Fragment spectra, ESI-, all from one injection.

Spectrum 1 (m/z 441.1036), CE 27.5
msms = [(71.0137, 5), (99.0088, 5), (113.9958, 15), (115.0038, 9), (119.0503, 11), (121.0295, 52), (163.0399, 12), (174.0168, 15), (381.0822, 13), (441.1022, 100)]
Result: Ion formula C19H21O12-; adduct and structure open.
Assigned peaks: 71.0137 C3H3O2-; 99.0088 C4H3O3-; 113.9958 C4H2O4-•; 115.0038 C4H3O4-; 119.0503 C8H7O-; 121.0295 C7H5O2-; 163.0399 C9H7O3-; 174.0168 C6H6O6-•; 381.0822 C17H17O10- (loss of C2H4O2); 441.1022 precursor

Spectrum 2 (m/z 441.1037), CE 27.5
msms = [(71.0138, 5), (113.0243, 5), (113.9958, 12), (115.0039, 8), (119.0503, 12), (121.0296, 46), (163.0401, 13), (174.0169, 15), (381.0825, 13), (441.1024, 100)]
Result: Ion formula C19H21O12-; adduct and structure open.
Assigned peaks: 71.0138 C3H3O2-; 113.0243 C5H5O3-; 113.9958 C4H2O4-•; 115.0039 C4H3O4-; 119.0503 C8H7O-; 121.0296 C7H5O2-; 163.0401 C9H7O3-; 174.0169 C6H6O6-•; 381.0825 C17H17O10- (loss of C2H4O2); 441.1024 precursor

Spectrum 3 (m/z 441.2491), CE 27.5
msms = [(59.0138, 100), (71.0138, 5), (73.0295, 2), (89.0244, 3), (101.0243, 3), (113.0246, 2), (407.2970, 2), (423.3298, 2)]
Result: C23H37O8-; most likely C23H38O8 as [M-H]-. No structure assigned.
Assigned peaks: 59.0138 C2H3O2-; 71.0138 C3H3O2-

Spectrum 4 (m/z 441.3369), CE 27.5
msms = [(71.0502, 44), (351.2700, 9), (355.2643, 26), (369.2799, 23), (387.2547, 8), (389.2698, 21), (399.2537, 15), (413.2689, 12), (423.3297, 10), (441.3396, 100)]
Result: Ion formula C29H45O3-; adduct and structure open.
Assigned peaks: 71.0502 C4H7O-; 351.2700 C25H35O- (loss of C4H10O2); 355.2643 C24H35O2- (loss of C5H10O); 369.2799 C25H37O2- (loss of C4H8O); 441.3396 precursor

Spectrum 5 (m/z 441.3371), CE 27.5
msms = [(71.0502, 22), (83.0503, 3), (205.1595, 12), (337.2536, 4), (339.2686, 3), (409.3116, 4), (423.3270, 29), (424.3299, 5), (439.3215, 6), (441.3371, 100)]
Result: C29H45O3-; most likely C29H46O3 as [M-H]-. No structure assigned.
Assigned peaks: 71.0502 C4H7O-; 83.0503 C5H7O-; 205.1595 C14H21O-; 337.2536 C24H33O-; 409.3116 C28H41O2- (loss of CH4O); 423.3270 C29H43O2- (loss of H2O); 441.3371 precursor

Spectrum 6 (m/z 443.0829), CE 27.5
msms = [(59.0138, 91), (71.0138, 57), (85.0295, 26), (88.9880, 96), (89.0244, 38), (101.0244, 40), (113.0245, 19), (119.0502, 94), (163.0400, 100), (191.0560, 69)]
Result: Best ion formula, uncertain: C18H19O13-.
Assigned peaks: 59.0138 C2H3O2-; 71.0138 C3H3O2-; 85.0295 C4H5O2-; 88.9880 C2HO4-; 89.0244 C3H5O3-; 101.0244 C4H5O3-; 113.0245 C5H5O3-; 119.0502 C8H7O-; 163.0400 C9H7O3-; 191.0560 C7H11O6-

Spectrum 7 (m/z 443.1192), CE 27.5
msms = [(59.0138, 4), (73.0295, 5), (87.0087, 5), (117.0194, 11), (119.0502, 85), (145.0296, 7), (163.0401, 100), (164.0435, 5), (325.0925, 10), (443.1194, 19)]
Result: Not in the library, but it fragments like Regaloside A (O=C(C=Cc1ccc(O)cc1)OCC(O)COC1OC(CO)C(O)C(O)C1O) offset by +43.9898 = +CO2. (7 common, 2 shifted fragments) That gives C19H24O12 ([M-H]-). Most simply a carboxyl group added, position undetermined. Treat the relationship as a lead only.
Assigned peaks: 59.0138 C2H3O2-; 73.0295 C3H5O2-; 117.0194 C4H5O4-; 119.0502 C8H7O-; 145.0296 C9H5O2-; 163.0401 C9H7O3-; 443.1194 precursor

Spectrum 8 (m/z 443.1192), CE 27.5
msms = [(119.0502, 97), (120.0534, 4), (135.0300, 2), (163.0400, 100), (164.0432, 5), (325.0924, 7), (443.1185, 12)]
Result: C19H23O12-; most likely C19H24O12 as [M-H]-. No structure assigned. Likely class: Organooxygen compounds.
Assigned peaks: 119.0502 C8H7O-; 163.0400 C9H7O3-; 325.0924 C15H17O8-; 443.1185 precursor

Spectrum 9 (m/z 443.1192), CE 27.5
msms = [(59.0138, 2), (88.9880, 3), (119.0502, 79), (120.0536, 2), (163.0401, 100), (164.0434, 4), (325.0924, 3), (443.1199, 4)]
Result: C19H23O12-; most likely C19H24O12 as [M-H]-. No structure assigned.
Assigned peaks: 119.0502 C8H7O-; 163.0401 C9H7O3-; 443.1199 precursor

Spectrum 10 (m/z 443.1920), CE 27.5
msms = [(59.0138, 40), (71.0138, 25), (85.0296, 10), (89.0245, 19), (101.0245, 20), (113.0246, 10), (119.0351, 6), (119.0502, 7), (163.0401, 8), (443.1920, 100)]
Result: C21H31O10-; most likely C21H32O10 as [M-H]-. No structure assigned.
Assigned peaks: 59.0138 C2H3O2-; 71.0138 C3H3O2-; 85.0296 C4H5O2-; 89.0245 C3H5O3-; 101.0245 C4H5O3-; 113.0246 C5H5O3-; 119.0351 C4H7O4-; 119.0502 C8H7O-; 163.0401 C9H7O3-; 443.1920 precursor
Structure candidates for C21H32O10 [M-H]-, most likely first: dihydrophaseic acid 4-O-glucoside, CC(C=CC1(O)C2(C)COC1(C)CC(OC1OC(CO)C(O)C(O)C1O)C2)=CC(=O)O 16%; not listed 84%

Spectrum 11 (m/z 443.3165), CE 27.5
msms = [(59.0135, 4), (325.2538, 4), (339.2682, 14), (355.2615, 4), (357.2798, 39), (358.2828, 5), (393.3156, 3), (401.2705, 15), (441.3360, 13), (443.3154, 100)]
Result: Ion formula C28H43O4-; adduct and structure open.
Assigned peaks: 59.0135 C2H3O2-; 325.2538 C23H33O-; 357.2798 C24H37O2- (loss of C4H6O2); 401.2705 C25H37O4- (loss of C3H6); 443.3154 precursor
Structure candidates for C28H44O4 [M-H]-, most likely first: Cc1c(C)c2c(c(C)c1OCCCC(=O)O)CCC(C)(C=CCC(C)CCCC(C)C)O2 16%; CCC(Oc1c(C)c(C)c2c(c1C)CCC(C)(C=CCC(C)CCCC(C)C)O2)C(=O)O 10%; not listed 74%

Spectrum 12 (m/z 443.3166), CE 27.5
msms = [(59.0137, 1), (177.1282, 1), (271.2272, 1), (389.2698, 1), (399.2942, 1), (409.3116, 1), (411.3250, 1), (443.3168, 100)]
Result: Ion formula C28H43O4-; adduct and structure open.
Assigned peaks: 59.0137 C2H3O2-; 177.1282 C12H17O-; 389.2698 C24H37O4- (loss of C4H6); 443.3168 precursor
Structure candidates for C28H44O4 [M-H]-, most likely first: CC(C)C(C)C=CC(C)C1CCC2C3=CC(O)C45CC(O)CCC4(C)C3(CCC21C)OO5 12%; not listed 88%

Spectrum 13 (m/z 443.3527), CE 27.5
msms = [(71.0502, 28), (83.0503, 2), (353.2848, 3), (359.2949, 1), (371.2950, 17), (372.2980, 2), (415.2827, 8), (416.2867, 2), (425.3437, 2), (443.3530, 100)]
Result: Ion formula C29H47O3-; adduct and structure open.
Assigned peaks: 71.0502 C4H7O-; 83.0503 C5H7O-; 353.2848 C25H37O- (loss of C4H10O2); 359.2949 C24H39O2- (loss of C5H8O); 371.2950 C25H39O2- (loss of C4H8O); 425.3437 C29H45O2- (loss of H2O); 443.3530 precursor

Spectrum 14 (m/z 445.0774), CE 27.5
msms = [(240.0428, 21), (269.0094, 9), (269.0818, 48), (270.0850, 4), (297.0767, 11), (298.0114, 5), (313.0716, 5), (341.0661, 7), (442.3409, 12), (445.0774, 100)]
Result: C21H17O11-; most likely C21H18O11 as [M-H]-. No structure assigned.
Assigned peaks: 240.0428 C14H8O4-•; 269.0818 C16H13O4-; 297.0767 C17H13O5-; 313.0716 C17H13O6-; 341.0661 C18H13O7-; 445.0774 precursor

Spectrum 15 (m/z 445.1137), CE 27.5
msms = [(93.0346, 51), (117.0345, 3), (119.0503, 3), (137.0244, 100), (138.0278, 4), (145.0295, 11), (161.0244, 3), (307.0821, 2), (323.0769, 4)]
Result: C22H21O10-; most likely C22H22O10 as [M-H]-. No structure assigned.
Assigned peaks: 93.0346 C6H5O-; 137.0244 C7H5O3-; 145.0295 C9H5O2-

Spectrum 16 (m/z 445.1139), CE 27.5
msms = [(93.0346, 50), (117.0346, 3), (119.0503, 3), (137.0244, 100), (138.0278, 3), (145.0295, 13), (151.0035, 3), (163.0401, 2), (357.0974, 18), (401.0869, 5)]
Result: C22H21O10-; most likely C22H22O10 as [M-H]-. No structure assigned.
Assigned peaks: 93.0346 C6H5O-; 137.0244 C7H5O3-; 145.0295 C9H5O2-; 357.0974 C19H17O7- (loss of C3H4O3)

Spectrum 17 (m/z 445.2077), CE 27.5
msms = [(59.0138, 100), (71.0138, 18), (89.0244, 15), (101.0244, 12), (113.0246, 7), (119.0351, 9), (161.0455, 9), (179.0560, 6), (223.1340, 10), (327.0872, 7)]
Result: C21H33O10-; most likely C21H34O10 as [M-H]-. No structure assigned.
Assigned peaks: 59.0138 C2H3O2-; 71.0138 C3H3O2-; 89.0244 C3H5O3-; 101.0244 C4H5O3-; 113.0246 C5H5O3-; 119.0351 C4H7O4-; 161.0455 C6H9O5-; 179.0560 C6H11O6-; 223.1340 C13H19O3-
Structure candidates, most likely first: CC(C=CC1(O)C(C)(C)CC(OC2OC(CO)C(O)C(O)C2O)CC1(C)O)=CC(=O)O as [M-H]- 5%; CC(=O)C=CC=C1C(C)(C)CC(OC2OC(CO)C(O)C(O)C2O)CC1(C)O as [M+HCOO]- 4%; CC(=CCC(COC1OC(CO)C(O)C(O)C1O)C(C)C(=O)O)CC1CC(C)C(=O)O1 as [M-H]- 3%; not listed 88%

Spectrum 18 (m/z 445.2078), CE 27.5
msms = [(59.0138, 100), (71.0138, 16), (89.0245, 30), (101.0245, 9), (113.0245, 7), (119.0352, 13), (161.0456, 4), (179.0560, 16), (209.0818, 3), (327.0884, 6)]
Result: C21H33O10-; most likely C21H34O10 as [M-H]-. No structure assigned.
Assigned peaks: 59.0138 C2H3O2-; 71.0138 C3H3O2-; 89.0245 C3H5O3-; 101.0245 C4H5O3-; 113.0245 C5H5O3-; 119.0352 C4H7O4-; 161.0456 C6H9O5-; 179.0560 C6H11O6-
Structure candidates, most likely first: CC(C=CC1(O)C(C)(C)CC(OC2OC(CO)C(O)C(O)C2O)CC1(C)O)=CC(=O)O as [M-H]- 5%; CC(=O)C=CC=C1C(C)(C)CC(OC2OC(CO)C(O)C(O)C2O)CC1(C)O as [M+HCOO]- 4%; CC(=CCC(COC1OC(CO)C(O)C(O)C1O)C(C)C(=O)O)CC1CC(C)C(=O)O1 as [M-H]- 3%; not listed 88%

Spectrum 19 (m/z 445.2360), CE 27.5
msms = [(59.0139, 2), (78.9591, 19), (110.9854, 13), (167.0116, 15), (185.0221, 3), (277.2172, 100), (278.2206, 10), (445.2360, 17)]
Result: C22H38O7P-; most likely C22H39O7P as [M-H]-. No structure assigned.
Assigned peaks: 78.9591 O3P-; 110.9854 CH4O4P-; 167.0116 C4H8O5P-; 277.2172 C18H29O2-; 445.2360 precursor
Structure candidates for C22H39O7P [M-H]-, most likely first: CCC=CCC=CCC=CCCCCCCCC(=O)OCC(O)COP(=O)(O)OC (in silico) 13%; CCC=CCC=CCC=CCCCCCCCC(=O)OC(CO)COP(=O)(O)OC (in silico) 4%; not listed 83%

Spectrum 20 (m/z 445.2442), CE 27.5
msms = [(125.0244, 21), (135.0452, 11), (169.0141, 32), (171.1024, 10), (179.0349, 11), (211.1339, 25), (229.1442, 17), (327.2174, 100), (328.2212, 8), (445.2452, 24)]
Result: Best ion formula, uncertain: C22H37O9-.
Assigned peaks: 125.0244 C6H5O3-; 135.0452 C8H7O2-; 169.0141 C7H5O5-; 171.1024 C9H15O3-; 179.0349 C9H7O4-; 211.1339 C12H19O3-; 229.1442 C12H21O4-; 327.2174 C18H31O5-; 445.2452 precursor

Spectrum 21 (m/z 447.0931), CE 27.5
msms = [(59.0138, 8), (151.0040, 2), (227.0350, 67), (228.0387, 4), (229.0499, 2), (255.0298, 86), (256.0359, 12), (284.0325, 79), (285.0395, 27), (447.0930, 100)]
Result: C21H20O11, seen as [M-H]-. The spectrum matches Kaempferol-3-O-glucoside, O=c1c(OC2OC(CO)C(O)C(O)C2O)c(-c2ccc(O)cc2)oc2cc(O)cc(O)c12 (MSI level 2). No standard was run, so an isomer is possible.
Assigned peaks: 227.0350 C13H7O4-; 284.0325 C15H8O6-•; 447.0930 precursor

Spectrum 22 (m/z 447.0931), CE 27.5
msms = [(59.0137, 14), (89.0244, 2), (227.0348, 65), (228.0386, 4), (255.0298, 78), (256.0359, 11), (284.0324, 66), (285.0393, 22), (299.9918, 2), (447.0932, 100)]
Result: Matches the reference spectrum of Kaempferol-3-O-glucoside. Formula C21H20O11, ion [M-H]-, structure O1C(CO)C(O)C(O)C(O)C1Oc1c(-c2ccc(O)cc2)oc2cc(O)cc(O)c2c1=O. Stereochemistry is not determined.
Assigned peaks: 227.0348 C13H7O4-; 284.0324 C15H8O6-•; 447.0932 precursor

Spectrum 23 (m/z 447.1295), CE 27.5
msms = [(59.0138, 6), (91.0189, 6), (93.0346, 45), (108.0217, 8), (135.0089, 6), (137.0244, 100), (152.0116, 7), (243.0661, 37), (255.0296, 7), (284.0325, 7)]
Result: C22H23O10-; most likely C22H24O10 as [M-H]-. No structure assigned.
Assigned peaks: 59.0138 C2H3O2-; 93.0346 C6H5O-; 137.0244 C7H5O3-; 243.0661 C14H11O4-

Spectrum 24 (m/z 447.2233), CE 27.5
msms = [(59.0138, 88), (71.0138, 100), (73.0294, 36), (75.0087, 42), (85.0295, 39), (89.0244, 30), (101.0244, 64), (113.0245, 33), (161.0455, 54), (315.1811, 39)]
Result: [M-H]- of C21H36O10; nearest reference CC1(C)C2CCC(COC3OC(COC4OCC(O)(CO)C4O)C(O)C(O)C3O)C1C2, or a close isomer.
Assigned peaks: 59.0138 C2H3O2-; 71.0138 C3H3O2-; 73.0294 C3H5O2-; 85.0295 C4H5O2-; 89.0244 C3H5O3-; 101.0244 C4H5O3-; 113.0245 C5H5O3-; 161.0455 C6H9O5-; 315.1811 C16H27O6-

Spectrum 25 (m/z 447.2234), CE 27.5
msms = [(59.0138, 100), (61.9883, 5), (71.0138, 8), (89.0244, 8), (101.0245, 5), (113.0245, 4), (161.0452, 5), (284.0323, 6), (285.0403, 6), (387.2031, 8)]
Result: Ion formula C21H35O10-; adduct and structure open. Likely class: Prenol lipids.
Assigned peaks: 59.0138 C2H3O2-; 71.0138 C3H3O2-; 89.0244 C3H5O3-; 101.0245 C4H5O3-; 113.0245 C5H5O3-; 161.0452 C6H9O5-; 387.2031 C19H31O8- (loss of C2H4O2)

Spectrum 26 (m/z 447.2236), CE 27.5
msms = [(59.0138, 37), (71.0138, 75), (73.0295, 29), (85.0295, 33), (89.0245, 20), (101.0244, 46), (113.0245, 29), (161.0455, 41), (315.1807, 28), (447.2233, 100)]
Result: C21H35O10-; most likely C21H36O10 as [M-H]-. No structure assigned.
Assigned peaks: 59.0138 C2H3O2-; 71.0138 C3H3O2-; 73.0295 C3H5O2-; 85.0295 C4H5O2-; 89.0245 C3H5O3-; 101.0244 C4H5O3-; 113.0245 C5H5O3-; 161.0455 C6H9O5-; 447.2233 precursor

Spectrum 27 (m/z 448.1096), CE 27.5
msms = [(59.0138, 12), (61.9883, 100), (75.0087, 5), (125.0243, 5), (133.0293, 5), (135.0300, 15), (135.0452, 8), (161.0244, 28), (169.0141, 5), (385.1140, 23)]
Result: Formula only (level 4): ion C17H22NO13-; adduct uncertain.
Assigned peaks: 59.0138 C2H3O2-; 75.0087 C2H3O3-; 125.0243 C6H5O3-; 133.0293 C8H5O2-; 135.0300 C4H7O5-; 135.0452 C8H7O2-; 161.0244 C9H5O3-; 169.0141 C7H5O5-

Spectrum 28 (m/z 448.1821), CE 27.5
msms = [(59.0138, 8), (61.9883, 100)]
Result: Formula only (level 4): ion C19H30NO11-; adduct uncertain.
Assigned peaks: 59.0138 C2H3O2-

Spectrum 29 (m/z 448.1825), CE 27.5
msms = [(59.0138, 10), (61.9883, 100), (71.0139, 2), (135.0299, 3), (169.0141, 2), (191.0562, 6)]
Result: Precursor ion composition C19H30NO11-; no structure assigned.
Assigned peaks: 59.0138 C2H3O2-; 191.0562 C7H11O6-

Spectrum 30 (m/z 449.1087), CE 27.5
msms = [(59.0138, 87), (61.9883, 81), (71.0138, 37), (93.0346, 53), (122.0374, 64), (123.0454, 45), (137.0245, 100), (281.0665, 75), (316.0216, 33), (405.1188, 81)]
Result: Ion formula C21H21O11-; adduct and structure open.
Assigned peaks: 59.0138 C2H3O2-; 71.0138 C3H3O2-; 93.0346 C6H5O-; 122.0374 C7H6O2-•; 123.0454 C7H7O2-; 137.0245 C7H5O3-; 281.0665 C13H13O7-; 405.1188 C20H21O9- (loss of CO2)

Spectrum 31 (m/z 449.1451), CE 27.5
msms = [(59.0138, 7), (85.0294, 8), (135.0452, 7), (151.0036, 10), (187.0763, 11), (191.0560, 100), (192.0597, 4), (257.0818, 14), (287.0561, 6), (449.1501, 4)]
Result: C22H25O10-; most likely C22H26O10 as [M-H]-. No structure assigned.
Assigned peaks: 59.0138 C2H3O2-; 85.0294 C4H5O2-; 135.0452 C8H7O2-; 187.0763 C12H11O2-; 191.0560 C7H11O6-; 257.0818 C15H13O4-; 287.0561 C15H11O6-; 449.1501 precursor

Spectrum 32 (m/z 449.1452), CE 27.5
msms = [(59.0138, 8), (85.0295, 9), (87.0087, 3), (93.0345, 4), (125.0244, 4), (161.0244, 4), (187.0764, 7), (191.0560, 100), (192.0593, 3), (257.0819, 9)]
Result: C22H25O10-; most likely C22H26O10 as [M-H]-. No structure assigned.
Assigned peaks: 59.0138 C2H3O2-; 85.0295 C4H5O2-; 93.0345 C6H5O-; 187.0764 C12H11O2-; 191.0560 C7H11O6-; 257.0819 C15H13O4-

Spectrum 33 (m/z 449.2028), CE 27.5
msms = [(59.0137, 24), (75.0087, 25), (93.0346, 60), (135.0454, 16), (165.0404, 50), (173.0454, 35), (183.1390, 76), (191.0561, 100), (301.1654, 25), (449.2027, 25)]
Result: Ion formula C20H33O11-; adduct and structure open.
Assigned peaks: 59.0137 C2H3O2-; 75.0087 C2H3O3-; 93.0346 C6H5O-; 135.0454 C8H7O2-; 165.0404 C5H9O6-; 173.0454 C7H9O5-; 183.1390 C11H19O2-; 191.0561 C7H11O6-; 301.1654 C15H25O6-; 449.2027 precursor

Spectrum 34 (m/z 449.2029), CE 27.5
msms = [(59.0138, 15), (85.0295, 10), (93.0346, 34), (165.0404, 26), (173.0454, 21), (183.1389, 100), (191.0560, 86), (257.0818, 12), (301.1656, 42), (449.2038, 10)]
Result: C20H33O11-; most likely C20H34O11 as [M-H]-. No structure assigned.
Assigned peaks: 59.0138 C2H3O2-; 85.0295 C4H5O2-; 93.0346 C6H5O-; 165.0404 C5H9O6-; 173.0454 C7H9O5-; 183.1389 C11H19O2-; 191.0560 C7H11O6-; 301.1656 C15H25O6-; 449.2038 precursor

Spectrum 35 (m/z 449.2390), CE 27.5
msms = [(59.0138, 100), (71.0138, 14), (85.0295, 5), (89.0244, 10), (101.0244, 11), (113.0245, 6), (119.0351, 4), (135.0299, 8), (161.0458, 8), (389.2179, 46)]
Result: Ion formula C21H37O10-; adduct and structure open.
Assigned peaks: 59.0138 C2H3O2-; 71.0138 C3H3O2-; 85.0295 C4H5O2-; 89.0244 C3H5O3-; 101.0244 C4H5O3-; 113.0245 C5H5O3-; 135.0299 C4H7O5-; 161.0458 C6H9O5-; 389.2179 C19H33O8- (loss of C2H4O2)

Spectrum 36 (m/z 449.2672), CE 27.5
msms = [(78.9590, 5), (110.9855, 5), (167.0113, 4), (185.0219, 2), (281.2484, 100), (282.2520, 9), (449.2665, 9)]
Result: C22H42O7P-; most likely C22H43O7P as [M-H]-. No structure assigned.
Assigned peaks: 78.9590 O3P-; 110.9855 CH4O4P-; 281.2484 C18H33O2-; 449.2665 precursor
Structure candidates for C22H43O7P [M-H]-, most likely first: CCCCCCCCC=CCCCCCCCC(=O)OCC(O)COP(=O)(O)OC 47%; CCCCCCCCC=CCCCCCCCC(=O)OC(CO)COP(=O)(O)OC 17%; (2-methoxy-3-phosphonooxypropyl) (Z)-octadec-9-enoate, CCCCCCCCC=CCCCCCCCC(=O)OCC(COP(=O)(O)O)OC 4%; not listed 32%

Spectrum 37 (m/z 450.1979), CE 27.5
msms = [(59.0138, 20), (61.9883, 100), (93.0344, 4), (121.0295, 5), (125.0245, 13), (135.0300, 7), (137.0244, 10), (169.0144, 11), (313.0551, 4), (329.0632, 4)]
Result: Precursor ion composition C19H32NO11-; no structure assigned.
Assigned peaks: 59.0138 C2H3O2-; 121.0295 C7H5O2-; 125.0245 C6H5O3-; 135.0300 C4H7O5-; 137.0244 C7H5O3-; 169.0144 C7H5O5-

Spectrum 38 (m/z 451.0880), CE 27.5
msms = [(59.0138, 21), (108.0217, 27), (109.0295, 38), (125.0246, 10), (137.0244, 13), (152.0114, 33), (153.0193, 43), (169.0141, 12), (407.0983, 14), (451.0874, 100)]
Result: C20H19O12-; most likely C20H20O12 as [M-H]-. No structure assigned.
Assigned peaks: 59.0138 C2H3O2-; 108.0217 C6H4O2-•; 109.0295 C6H5O2-; 125.0246 C6H5O3-; 137.0244 C7H5O3-; 152.0114 C7H4O4-•; 153.0193 C7H5O4-; 169.0141 C7H5O5-; 407.0983 C19H19O10- (loss of CO2); 451.0874 precursor
Structure candidates for C20H20O12 [M-H]-, most likely first: O=C(O)c1cc(OC2OC(COC(=O)c3cc(O)ccc3O)C(O)C(O)C2O)ccc1O (in silico) 13%; O=C(OCC1OC(Oc2ccc(O)cc2C(=O)O)C(O)C(O)C1O)c1cc(O)ccc1O 11%; not listed 76%

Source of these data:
Source given for the study: Rosa multiflora
MS platform: Q Exactive
Study: Reference metabolome of Rosa multiflora, several tissues, redundant spectra removed
